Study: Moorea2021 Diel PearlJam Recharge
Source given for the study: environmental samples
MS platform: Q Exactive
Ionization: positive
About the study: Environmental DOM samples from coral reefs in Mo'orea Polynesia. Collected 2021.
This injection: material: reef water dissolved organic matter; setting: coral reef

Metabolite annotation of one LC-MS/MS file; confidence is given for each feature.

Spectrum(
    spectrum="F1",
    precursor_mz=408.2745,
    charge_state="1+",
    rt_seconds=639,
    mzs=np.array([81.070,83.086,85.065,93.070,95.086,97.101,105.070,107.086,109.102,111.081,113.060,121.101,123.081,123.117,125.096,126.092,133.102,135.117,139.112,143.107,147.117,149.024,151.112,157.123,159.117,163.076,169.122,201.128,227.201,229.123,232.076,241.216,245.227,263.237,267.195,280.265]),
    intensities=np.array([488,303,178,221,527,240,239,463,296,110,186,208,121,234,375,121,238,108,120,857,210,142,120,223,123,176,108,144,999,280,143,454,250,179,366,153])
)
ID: Ion formula C23H38NO5+; adduct and structure open. (p = 0.97).
Annotated peaks: m/z 81.070 C6H9+ | m/z 83.086 C6H11+ | m/z 85.065 C5H9O+ | m/z 93.070 C7H9+ | m/z 95.086 C7H11+ | m/z 97.101 C7H13+ | m/z 105.070 C8H9+ | m/z 107.086 C8H11+ | m/z 109.102 C8H13+ | m/z 111.081 C7H11O+ | m/z 113.060 C6H9O2+ | m/z 121.101 C9H13+ | m/z 123.081 C8H11O+ | m/z 123.117 C9H15+ | m/z 125.096 C8H13O+ | m/z 133.102 C10H13+ | m/z 135.117 C10H15+ | m/z 139.112 C9H15O+ | m/z 143.107 C8H15O2+ | m/z 147.117 C11H15+ | m/z 149.024 C8H5O3+ | m/z 151.112 C10H15O+ | m/z 157.123 C9H17O2+ | m/z 159.117 C12H15+ | m/z 163.076 C10H11O2+ | m/z 169.122 C10H17O2+ | m/z 201.128 C14H17O+ | m/z 227.201 C14H27O2+ | m/z 241.216 C15H29O2+ | m/z 245.227 C18H29+ | m/z 263.237 C18H31O+ | m/z 267.195 C16H27O3+ | m/z 280.265 C18H34NO+

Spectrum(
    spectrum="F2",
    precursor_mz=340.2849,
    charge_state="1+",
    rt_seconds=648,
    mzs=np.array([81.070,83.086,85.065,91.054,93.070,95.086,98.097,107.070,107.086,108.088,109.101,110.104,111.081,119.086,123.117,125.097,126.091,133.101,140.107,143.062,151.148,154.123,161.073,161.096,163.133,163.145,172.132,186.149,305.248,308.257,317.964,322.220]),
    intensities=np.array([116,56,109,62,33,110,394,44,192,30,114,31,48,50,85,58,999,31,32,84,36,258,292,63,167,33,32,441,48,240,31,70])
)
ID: Ion formula C20H38NO3+; adduct and structure open. (p = 0.99).
Annotated peaks: m/z 81.070 C6H9+ | m/z 83.086 C6H11+ | m/z 85.065 C5H9O+ | m/z 91.054 C7H7+ | m/z 95.086 C7H11+ | m/z 98.097 C6H12N+ | m/z 107.070 C4H11O3+ | m/z 107.086 C8H11+ | m/z 109.101 C8H13+ | m/z 111.081 C7H11O+ | m/z 119.086 C9H11+ | m/z 123.117 C9H15+ | m/z 125.097 C8H13O+ | m/z 126.091 C7H12NO+ | m/z 154.123 C9H16NO+ | m/z 161.096 C11H13O+ | m/z 163.133 C8H19O3+ | m/z 186.149 C10H20NO2+ | m/z 305.248 C20H33O2+

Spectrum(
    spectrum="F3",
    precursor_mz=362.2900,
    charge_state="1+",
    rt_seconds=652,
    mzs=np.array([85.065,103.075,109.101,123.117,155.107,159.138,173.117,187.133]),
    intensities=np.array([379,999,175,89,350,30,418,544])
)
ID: Ion C19H40NO5+, likely [M+NH4]+ of C19H36O5; structure open. (p = 0.84).
Annotated peaks: m/z 85.065 C5H9O+ | m/z 103.075 C5H11O2+ | m/z 109.101 C8H13+ | m/z 123.117 C9H15+ | m/z 155.107 C9H15O2+ | m/z 173.117 C9H17O3+ | m/z 187.133 C10H19O3+

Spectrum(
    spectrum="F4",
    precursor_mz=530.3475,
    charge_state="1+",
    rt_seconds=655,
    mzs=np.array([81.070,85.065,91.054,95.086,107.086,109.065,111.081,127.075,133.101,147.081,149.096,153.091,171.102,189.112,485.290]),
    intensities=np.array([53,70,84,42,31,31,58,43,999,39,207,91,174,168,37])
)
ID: Ion formula C31H48NO6+; adduct and structure open. Likely class: Benzene and substituted derivatives. (p = 0.97).
Annotated peaks: m/z 81.070 C6H9+ | m/z 85.065 C5H9O+ | m/z 91.054 C7H7+ | m/z 95.086 C7H11+ | m/z 111.081 C7H11O+ | m/z 127.075 C7H11O2+ | m/z 133.101 C10H13+ | m/z 149.096 C10H13O+ | m/z 153.091 C9H13O2+ | m/z 171.102 C9H15O3+ | m/z 189.112 C9H17O4+

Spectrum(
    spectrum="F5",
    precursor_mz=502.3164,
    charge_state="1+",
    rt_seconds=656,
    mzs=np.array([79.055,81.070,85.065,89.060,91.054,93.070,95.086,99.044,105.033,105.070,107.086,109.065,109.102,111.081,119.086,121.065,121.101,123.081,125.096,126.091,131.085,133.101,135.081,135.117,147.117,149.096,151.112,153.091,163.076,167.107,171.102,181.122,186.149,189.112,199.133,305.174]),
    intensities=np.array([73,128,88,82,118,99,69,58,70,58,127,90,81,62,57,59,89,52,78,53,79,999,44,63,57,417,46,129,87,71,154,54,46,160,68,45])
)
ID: Ion formula C29H44NO6+; adduct and structure open. Likely class: Benzene and substituted derivatives. (p = 1.00).
Annotated peaks: m/z 79.055 C6H7+ | m/z 81.070 C6H9+ | m/z 85.065 C5H9O+ | m/z 91.054 C7H7+ | m/z 93.070 C7H9+ | m/z 95.086 C7H11+ | m/z 99.044 C5H7O2+ | m/z 105.033 C7H5O+ | m/z 105.070 C8H9+ | m/z 107.086 C8H11+ | m/z 109.065 C7H9O+ | m/z 109.102 C8H13+ | m/z 111.081 C7H11O+ | m/z 119.086 C9H11+ | m/z 121.065 C8H9O+ | m/z 121.101 C9H13+ | m/z 123.081 C8H11O+ | m/z 125.096 C8H13O+ | m/z 131.085 C10H11+ | m/z 133.101 C10H13+ | m/z 135.081 C9H11O+ | m/z 135.117 C10H15+ | m/z 147.117 C11H15+ | m/z 149.096 C10H13O+ | m/z 151.112 C10H15O+ | m/z 153.091 C9H13O2+ | m/z 163.076 C10H11O2+ | m/z 167.107 C10H15O2+ | m/z 171.102 C9H15O3+ | m/z 181.122 C11H17O2+ | m/z 186.149 C10H20NO2+ | m/z 189.112 C9H17O4+ | m/z 199.133 C11H19O3+

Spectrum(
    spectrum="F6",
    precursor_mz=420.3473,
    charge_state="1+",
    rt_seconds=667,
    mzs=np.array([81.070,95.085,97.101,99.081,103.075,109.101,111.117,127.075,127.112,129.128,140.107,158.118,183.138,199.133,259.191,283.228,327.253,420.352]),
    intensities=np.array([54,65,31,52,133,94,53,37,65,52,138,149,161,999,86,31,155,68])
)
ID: Ion C26H46NO3+, likely [M+H]+ of C26H45NO3; structure open. (p = 0.83).
Annotated peaks: m/z 81.070 C6H9+ | m/z 95.085 C7H11+ | m/z 99.081 C6H11O+ | m/z 103.075 C5H11O2+ | m/z 109.101 C8H13+ | m/z 111.117 C8H15+ | m/z 127.112 C8H15O+ | m/z 129.128 C8H17O+ | m/z 140.107 C8H14NO+ | m/z 158.118 C8H16NO2+ | m/z 183.138 C11H19O2+ | m/z 199.133 C11H19O3+ | m/z 420.352 precursor

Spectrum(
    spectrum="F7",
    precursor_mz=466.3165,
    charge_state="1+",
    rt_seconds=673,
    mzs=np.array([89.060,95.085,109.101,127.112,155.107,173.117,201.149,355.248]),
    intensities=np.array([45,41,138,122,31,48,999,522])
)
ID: Best ion formula, uncertain: C26H44NO6+. (p = 0.80).
Annotated peaks: m/z 95.085 C7H11+ | m/z 109.101 C8H13+ | m/z 127.112 C8H15O+ | m/z 173.117 C9H17O3+ | m/z 201.149 C11H21O3+ | m/z 355.248 C20H35O5+

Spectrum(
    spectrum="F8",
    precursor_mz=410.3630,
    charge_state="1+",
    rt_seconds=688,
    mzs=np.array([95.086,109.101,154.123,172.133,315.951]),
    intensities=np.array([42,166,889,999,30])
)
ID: Ion C25H48NO3+, likely [M+H]+ of C25H47NO3; structure open. (p = 0.95).
Candidates for C25H47NO3 [M+H]+, with the chance of each: 0.15 CCCCCCCCCCCCCCCC(=O)NCC1(CC(=O)O)CCCCC1 (in silico) | 0.05 2-(hexadecanoylamino)-6-methyl-5-methylideneheptanoic acid, C=C(CCC(NC(=O)CCCCCCCCCCCCCCC)C(=O)O)C(C)C | 0.80 not listed
Annotated peaks: m/z 95.086 C7H11+ | m/z 109.101 C8H13+ | m/z 154.123 C9H16NO+ | m/z 172.133 C9H18NO2+

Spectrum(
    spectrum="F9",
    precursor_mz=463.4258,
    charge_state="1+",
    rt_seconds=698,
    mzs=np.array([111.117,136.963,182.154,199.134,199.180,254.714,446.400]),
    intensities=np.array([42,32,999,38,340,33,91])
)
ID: Ion formula C29H55N2O2+; adduct and structure open. (p = 0.99).
Annotated peaks: m/z 111.117 C8H15+ | m/z 182.154 C11H20NO+ | m/z 199.180 C11H23N2O+ | m/z 446.400 C29H52NO2+

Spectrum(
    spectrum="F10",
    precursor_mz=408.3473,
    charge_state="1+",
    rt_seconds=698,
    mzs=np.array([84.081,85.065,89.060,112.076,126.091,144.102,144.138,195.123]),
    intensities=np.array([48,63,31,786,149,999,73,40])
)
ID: Ion formula C25H46NO3+; adduct and structure open. (p = 0.93).
Annotated peaks: m/z 84.081 C5H10N+ | m/z 85.065 C5H9O+ | m/z 112.076 C6H10NO+ | m/z 126.091 C7H12NO+ | m/z 144.102 C7H14NO2+ | m/z 144.138 C8H18NO+

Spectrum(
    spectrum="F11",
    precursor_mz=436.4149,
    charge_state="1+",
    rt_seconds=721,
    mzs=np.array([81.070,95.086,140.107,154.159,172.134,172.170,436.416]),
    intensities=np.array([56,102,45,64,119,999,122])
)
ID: Ion formula C28H54NO2+; adduct and structure open. (p = 0.97).
Annotated peaks: m/z 81.070 C6H9+ | m/z 95.086 C7H11+ | m/z 140.107 C8H14NO+ | m/z 154.159 C10H20N+ | m/z 172.134 C9H18NO2+ | m/z 172.170 C10H22NO+ | m/z 436.416 precursor

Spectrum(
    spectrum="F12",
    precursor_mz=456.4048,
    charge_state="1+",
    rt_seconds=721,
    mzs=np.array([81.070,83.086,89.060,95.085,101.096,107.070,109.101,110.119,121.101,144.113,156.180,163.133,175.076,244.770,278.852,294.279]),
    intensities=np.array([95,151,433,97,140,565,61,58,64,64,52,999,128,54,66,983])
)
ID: Best ion formula, uncertain: C27H54NO4+. (p = 0.81).
Annotated peaks: m/z 81.070 C6H9+ | m/z 83.086 C6H11+ | m/z 95.085 C7H11+ | m/z 101.096 C6H13O+ | m/z 107.070 C4H11O3+ | m/z 109.101 C8H13+ | m/z 121.101 C9H13+ | m/z 163.133 C8H19O3+ | m/z 294.279 C19H36NO+

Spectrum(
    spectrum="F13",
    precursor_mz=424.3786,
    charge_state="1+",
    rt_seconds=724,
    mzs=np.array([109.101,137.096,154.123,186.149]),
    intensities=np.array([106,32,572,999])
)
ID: Ion C26H50NO3+, likely [M+H]+ of C26H49NO3; structure open. (p = 0.99).
Annotated peaks: m/z 109.101 C8H13+ | m/z 154.123 C9H16NO+ | m/z 186.149 C10H20NO2+

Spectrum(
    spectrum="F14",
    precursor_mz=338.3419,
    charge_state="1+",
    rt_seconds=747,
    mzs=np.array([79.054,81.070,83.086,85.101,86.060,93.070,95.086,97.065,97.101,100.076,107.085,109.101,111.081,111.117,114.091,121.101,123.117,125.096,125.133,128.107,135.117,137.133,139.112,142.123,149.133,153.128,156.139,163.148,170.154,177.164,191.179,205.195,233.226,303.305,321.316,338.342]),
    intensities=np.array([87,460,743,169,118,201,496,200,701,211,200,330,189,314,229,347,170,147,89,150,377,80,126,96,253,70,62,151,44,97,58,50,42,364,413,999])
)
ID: Ion formula C22H44NO+; adduct and structure open. Likely class: Fatty Acyls. (p = 1.00).
Annotated peaks: m/z 79.054 C6H7+ | m/z 81.070 C6H9+ | m/z 83.086 C6H11+ | m/z 85.101 C6H13+ | m/z 86.060 C4H8NO+ | m/z 93.070 C7H9+ | m/z 95.086 C7H11+ | m/z 97.065 C6H9O+ | m/z 97.101 C7H13+ | m/z 100.076 C5H10NO+ | m/z 107.085 C8H11+ | m/z 109.101 C8H13+ | m/z 111.081 C7H11O+ | m/z 111.117 C8H15+ | m/z 114.091 C6H12NO+ | m/z 121.101 C9H13+ | m/z 123.117 C9H15+ | m/z 125.096 C8H13O+ | m/z 125.133 C9H17+ | m/z 128.107 C7H14NO+ | m/z 135.117 C10H15+ | m/z 137.133 C10H17+ | m/z 139.112 C9H15O+ | m/z 142.123 C8H16NO+ | m/z 149.133 C11H17+ | m/z 153.128 C10H17O+ | m/z 156.139 C9H18NO+ | m/z 163.148 C12H19+ | m/z 170.154 C10H20NO+ | m/z 177.164 C13H21+ | m/z 303.305 C22H39+ | m/z 321.316 C22H41O+ | m/z 338.342 precursor

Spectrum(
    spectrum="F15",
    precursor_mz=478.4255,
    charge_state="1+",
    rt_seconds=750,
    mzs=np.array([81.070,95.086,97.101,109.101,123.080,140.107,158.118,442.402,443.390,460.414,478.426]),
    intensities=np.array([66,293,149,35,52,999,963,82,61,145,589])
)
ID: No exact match. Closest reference: FA 22:1 amide of gamma-aminobutyric acid ([M+H]+ 424.3785), shifted by +54.0470 (+C4H6). Formula C30H55NO3, [M+H]+. The link is tentative.
Annotated peaks: m/z 81.070 C6H9+ | m/z 95.086 C7H11+ | m/z 97.101 C7H13+ | m/z 109.101 C8H13+ | m/z 140.107 C8H14NO+ | m/z 158.118 C8H16NO2+ | m/z 478.426 precursor
